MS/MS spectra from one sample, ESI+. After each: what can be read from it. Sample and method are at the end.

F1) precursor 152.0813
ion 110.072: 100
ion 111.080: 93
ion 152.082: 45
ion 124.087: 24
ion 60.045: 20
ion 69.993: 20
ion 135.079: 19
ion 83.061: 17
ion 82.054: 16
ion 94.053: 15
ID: Ion formula probably C7H10N3O+. (p = 0.80). Elutes at 12.2 min.
Assigned peaks: 60.045 = C2H6NO+; 83.061 = C4H7N2+; 110.072 = C5H8N3+; 124.087 = C6H10N3+; 152.082 = C7H10N3O+ (precursor)

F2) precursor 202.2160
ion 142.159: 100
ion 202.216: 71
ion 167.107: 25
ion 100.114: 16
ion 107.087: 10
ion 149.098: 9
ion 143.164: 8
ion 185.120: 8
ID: Ion C12H28NO+, likely [M+H]+ of C12H27NO; structure open. (p = 0.92). Elutes at 6.3 min.
Assigned peaks: 100.114 = C6H14N+; 142.159 = C9H20N+; 202.216 = C12H28NO+ (precursor)
Structure candidates for C12H27NO [M+H]+, most likely first: 4-(dibutylamino)butan-2-ol, CCCCN(CCCC)CCC(C)O (in silico) 16%; something else 84%

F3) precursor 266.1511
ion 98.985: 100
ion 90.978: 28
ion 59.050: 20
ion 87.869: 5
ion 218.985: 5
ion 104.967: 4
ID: The ion is C13H25KNO2+. Another ion of the same compound would help confirm this. (p = 0.92). Elutes at 9.6 min.
Assigned peaks: 59.050 = C3H7O+; 98.985 = C2H4KO2+

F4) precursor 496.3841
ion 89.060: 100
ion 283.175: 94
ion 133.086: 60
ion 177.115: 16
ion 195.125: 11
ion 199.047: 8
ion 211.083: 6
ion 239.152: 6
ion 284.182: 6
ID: Ion C25H54NO8+, likely [M+NH4]+ of C25H50O8; structure open. (p = 0.91). Elutes at 11.6 min.
Assigned peaks: 89.060 = C4H9O2+; 133.086 = C6H13O3+; 199.047 = C5H11O8+; 211.083 = C7H15O7+; 283.175 = C12H27O7+

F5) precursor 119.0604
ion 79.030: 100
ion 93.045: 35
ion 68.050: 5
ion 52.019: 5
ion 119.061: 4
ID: Ion formula probably C7H7N2+. (p = 0.81). Elutes at 12.4 min.
Assigned peaks: 52.019 = C3H2N+; 79.030 = C4H3N2+; 93.045 = C5H5N2+; 119.061 = C7H7N2+ (precursor)

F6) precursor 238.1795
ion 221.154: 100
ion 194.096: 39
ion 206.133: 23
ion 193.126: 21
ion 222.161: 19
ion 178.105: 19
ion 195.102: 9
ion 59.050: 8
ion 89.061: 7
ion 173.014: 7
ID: The ion is C14H24NO2+. Likely class: Benzene and substituted derivatives. (p = 0.95). Elutes at 1.0 min.
Assigned peaks: 59.050 = C3H7O+; 221.154 = C14H21O2+

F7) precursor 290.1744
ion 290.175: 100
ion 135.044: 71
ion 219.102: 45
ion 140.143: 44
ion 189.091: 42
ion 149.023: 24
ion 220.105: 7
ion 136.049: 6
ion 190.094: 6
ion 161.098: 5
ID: The ion is C17H24NO3+. Likely class: Benzodioxoles. (p = 1.00). Elutes at 6.1 min.
Assigned peaks: 135.044 = C8H7O2+; 140.143 = C9H18N+; 149.023 = C8H5O3+; 161.098 = C11H13O+; 189.091 = C12H13O2+; 219.102 = C13H15O3+; 290.175 = C17H24NO3+ (precursor)

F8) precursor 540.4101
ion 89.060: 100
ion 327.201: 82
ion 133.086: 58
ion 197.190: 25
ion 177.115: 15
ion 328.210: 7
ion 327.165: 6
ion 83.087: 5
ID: Ion C27H58NO9+, likely [M+NH4]+ of C27H54O9; structure open. (p = 0.96). Elutes at 11.6 min.
Assigned peaks: 83.087 = C6H11+; 89.060 = C4H9O2+; 133.086 = C6H13O3+; 197.190 = C13H25O+; 327.165 = C13H27O9+; 327.201 = C14H31O8+

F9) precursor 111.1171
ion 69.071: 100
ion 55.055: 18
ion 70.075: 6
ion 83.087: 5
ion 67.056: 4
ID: The ion is C8H15+. (p = 1.00). Elutes at 3.3 min.
Assigned peaks: 55.055 = C4H7+; 67.056 = C5H7+; 69.071 = C5H9+; 83.087 = C6H11+

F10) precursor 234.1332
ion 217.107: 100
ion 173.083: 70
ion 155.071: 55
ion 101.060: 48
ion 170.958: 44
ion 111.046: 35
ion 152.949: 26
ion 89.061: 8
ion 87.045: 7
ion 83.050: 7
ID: The ion is C10H20NO5+. (p = 1.00). Elutes at 1.8 min.
Assigned peaks: 83.050 = C5H7O+; 87.045 = C4H7O2+; 89.061 = C4H9O2+; 101.060 = C5H9O2+; 111.046 = C6H7O2+; 155.071 = C8H11O3+; 173.083 = C8H13O4+; 217.107 = C10H17O5+

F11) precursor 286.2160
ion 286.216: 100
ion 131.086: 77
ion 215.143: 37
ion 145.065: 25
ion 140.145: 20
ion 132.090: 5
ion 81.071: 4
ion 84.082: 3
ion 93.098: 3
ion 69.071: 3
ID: Ion C19H28NO+, likely [M+H]+ of C19H27NO; structure open. (p = 0.94). Elutes at 8.6 min.
Assigned peaks: 69.071 = C5H9+; 81.071 = C6H9+; 84.082 = C5H10N+; 131.086 = C10H11+; 140.145 = C9H18N+; 145.065 = C10H9O+; 215.143 = C15H19O+; 286.216 = C19H28NO+ (precursor)
Structure candidates for C19H27NO [M+H]+, most likely first: 5-BPDi, CCCCC(C(=O)c1ccc2c(c1)CCC2)N1CCCC1 48%; something else 52%

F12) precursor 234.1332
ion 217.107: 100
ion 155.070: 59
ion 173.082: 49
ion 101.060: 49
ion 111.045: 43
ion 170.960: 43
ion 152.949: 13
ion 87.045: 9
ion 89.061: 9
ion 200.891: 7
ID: The ion is C10H20NO5+. (p = 1.00). Elutes at 1.3 min.
Assigned peaks: 87.045 = C4H7O2+; 89.061 = C4H9O2+; 101.060 = C5H9O2+; 111.045 = C6H7O2+; 155.070 = C8H11O3+; 173.082 = C8H13O4+; 217.107 = C10H17O5+

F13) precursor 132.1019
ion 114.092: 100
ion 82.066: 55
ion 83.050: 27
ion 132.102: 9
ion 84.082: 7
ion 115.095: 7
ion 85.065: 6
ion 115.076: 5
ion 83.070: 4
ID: Ion C6H14NO2+, likely [M+H]+ of C6H13NO2; structure open. (p = 0.98). Elutes at 0.9 min.
Assigned peaks: 82.066 = C5H8N+; 83.050 = C5H7O+; 84.082 = C5H10N+; 85.065 = C5H9O+; 114.092 = C6H12NO+; 115.076 = C6H11O2+; 132.102 = C6H14NO2+ (precursor)

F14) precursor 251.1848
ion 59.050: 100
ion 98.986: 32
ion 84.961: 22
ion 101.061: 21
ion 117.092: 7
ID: Ion C12H27O5+, likely [M+H]+ of C12H26O5; structure open. Likely class: Organooxygen compounds. (p = 0.99). Elutes at 4.7 min.
Assigned peaks: 59.050 = C3H7O+; 101.061 = C5H9O2+; 117.092 = C6H13O2+
Structure candidates for C12H26O5 [M+H]+, most likely first: Tetrapropylene glycol, CC(O)COC(C)COC(C)COC(C)CO 22%; CC(O)COC(C)COCC(C)OCC(C)O 4%; something else 74%

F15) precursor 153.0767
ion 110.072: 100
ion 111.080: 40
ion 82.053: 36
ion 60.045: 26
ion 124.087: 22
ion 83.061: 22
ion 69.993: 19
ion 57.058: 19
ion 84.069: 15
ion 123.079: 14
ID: The ion is C6H9N4O+. Another ion of the same compound would help confirm this. (p = 0.92). Elutes at 12.4 min.
Assigned peaks: 60.045 = C2H6NO+; 83.061 = C4H7N2+; 110.072 = C5H8N3+

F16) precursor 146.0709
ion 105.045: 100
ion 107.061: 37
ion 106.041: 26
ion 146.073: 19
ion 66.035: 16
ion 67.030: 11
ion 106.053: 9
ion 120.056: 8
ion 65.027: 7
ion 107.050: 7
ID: The ion is C8H8N3+. (p = 0.95). Elutes at 12.5 min.
Assigned peaks: 66.035 = C4H4N+; 67.030 = C3H3N2+; 105.045 = C6H5N2+; 106.041 = C5H4N3+; 107.061 = C6H7N2+; 120.056 = C6H6N3+; 146.073 = C8H8N3+ (precursor)

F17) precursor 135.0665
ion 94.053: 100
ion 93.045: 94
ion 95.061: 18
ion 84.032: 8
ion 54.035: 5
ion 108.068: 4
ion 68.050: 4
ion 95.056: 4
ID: Ion C6H7N4+, likely [M+H]+ of C6H6N4; structure open. (p = 0.86). Elutes at 12.3 min.
Assigned peaks: 54.035 = C3H4N+; 68.050 = C4H6N+; 93.045 = C5H5N2+; 95.061 = C5H7N2+

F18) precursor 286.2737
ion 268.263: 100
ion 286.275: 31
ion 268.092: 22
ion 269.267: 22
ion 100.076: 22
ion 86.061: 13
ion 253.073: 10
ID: The ion is C17H36NO2+. (p = 1.00). Elutes at 11.4 min.
Assigned peaks: 86.061 = C4H8NO+; 100.076 = C5H10NO+; 268.263 = C17H34NO+; 286.275 = C17H36NO2+ (precursor)

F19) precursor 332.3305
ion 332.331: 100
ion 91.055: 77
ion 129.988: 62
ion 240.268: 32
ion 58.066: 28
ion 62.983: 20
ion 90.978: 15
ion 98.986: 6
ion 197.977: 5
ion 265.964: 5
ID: Benzyl-dimethyl-tetradecylammonium, CCCCCCCCCCCCCC[N+](C)(C)Cc1ccccc1 or a close isomer (C23H42N, [M]+). Likely class: Benzene and substituted derivatives. (p = 1.00). Elutes at 11.7 min.
Assigned peaks: 58.066 = C3H8N+; 91.055 = C7H7+; 240.268 = C16H34N+; 332.331 = C23H42N+ (precursor)
Structure candidates for C23H42N [M]+, most likely first: Benzyl-dimethyl-tetradecylammonium, CCCCCCCCCCCCCC[N+](C)(C)Cc1ccccc1 44%; something else 56%

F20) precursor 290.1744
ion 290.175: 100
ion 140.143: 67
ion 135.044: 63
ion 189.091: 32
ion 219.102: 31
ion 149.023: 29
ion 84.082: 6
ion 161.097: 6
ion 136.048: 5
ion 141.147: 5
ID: The ion is C17H24NO3+. Likely class: Benzodioxoles. (p = 1.00). Elutes at 5.7 min.
Assigned peaks: 84.082 = C5H10N+; 135.044 = C8H7O2+; 140.143 = C9H18N+; 149.023 = C8H5O3+; 161.097 = C11H13O+; 189.091 = C12H13O2+; 219.102 = C13H15O3+; 290.175 = C17H24NO3+ (precursor)

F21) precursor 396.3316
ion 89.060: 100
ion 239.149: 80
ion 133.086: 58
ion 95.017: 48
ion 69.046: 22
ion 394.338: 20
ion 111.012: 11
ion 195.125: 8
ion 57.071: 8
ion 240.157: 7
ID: Ion C20H46NO6+, likely [M+NH4]+ of C20H42O6; structure open. Likely class: Organooxygen compounds. (p = 0.95). Elutes at 12.0 min.
Assigned peaks: 57.071 = C4H9+; 89.060 = C4H9O2+; 133.086 = C6H13O3+; 195.125 = C8H19O5+; 239.149 = C10H23O6+
Structure candidates for C20H42O6 [M+NH4]+, most likely first: CCCCCCCCC(C)OCCOCCOCCOCCOCCO 13%; 2-[2-[2-[2-(2-decoxyethoxy)ethoxy]ethoxy]ethoxy]ethanol, CCCCCCCCCCOCCOCCOCCOCCOCCO 7%; CCCCCCCC(CC)OCCOCCOCCOCCOCCO 6%; CCCCCCC(CCC)OCCOCCOCCOCCOCCO 4%; something else 70%

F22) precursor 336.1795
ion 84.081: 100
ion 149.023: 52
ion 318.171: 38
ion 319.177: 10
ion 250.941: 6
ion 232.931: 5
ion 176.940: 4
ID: Formula C18H25NO5 ([M+H]+), rings plus double bonds: 7. No structure assigned. Elutes at 6.3 min.
Assigned peaks: 84.081 = C5H10N+; 149.023 = C8H5O3+; 318.171 = C18H24NO4+

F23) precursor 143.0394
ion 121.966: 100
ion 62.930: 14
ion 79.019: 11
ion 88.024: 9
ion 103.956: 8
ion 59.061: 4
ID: Unassigned. Elutes at 5.6 min.

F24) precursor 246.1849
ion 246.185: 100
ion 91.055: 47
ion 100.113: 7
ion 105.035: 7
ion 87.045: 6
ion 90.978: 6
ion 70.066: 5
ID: Ion C16H24NO+, likely [M+H]+ of C16H23NO; structure open. (p = 0.93). Elutes at 5.7 min.
Assigned peaks: 70.066 = C4H8N+; 91.055 = C7H7+; 100.113 = C6H14N+; 105.035 = C7H5O+; 246.185 = C16H24NO+ (precursor)
Structure candidates for C16H23NO [M+H]+, most likely first: alpha-PHP, CCCCC(C(=O)c1ccccc1)N1CCCC1 27%; 4-methyl-1-phenyl-2-pyrrolidin-1-ylpentan-1-one, CC(C)CC(C(=O)c1ccccc1)N1CCCC1 3%; something else 70%

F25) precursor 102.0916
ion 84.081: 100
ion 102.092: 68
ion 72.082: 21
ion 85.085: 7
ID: The ion is C5H12NO+. (p = 1.00). Elutes at 0.8 min.
Assigned peaks: 72.082 = C4H10N+; 84.081 = C5H10N+; 102.092 = C5H12NO+ (precursor)

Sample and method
Species named by the depositors: Law enforcement seizures, Powder
Preparation in this study: Powders dissolved in methanol (1 mg/mL), diluted 1000-fold (about 1 mg/L). LC-HRMS in positive mode on Q Exactive (data-dependent acquisition) and Xevo G2-S QTOF (data-independent acquisition).
Extract: methanol
Material: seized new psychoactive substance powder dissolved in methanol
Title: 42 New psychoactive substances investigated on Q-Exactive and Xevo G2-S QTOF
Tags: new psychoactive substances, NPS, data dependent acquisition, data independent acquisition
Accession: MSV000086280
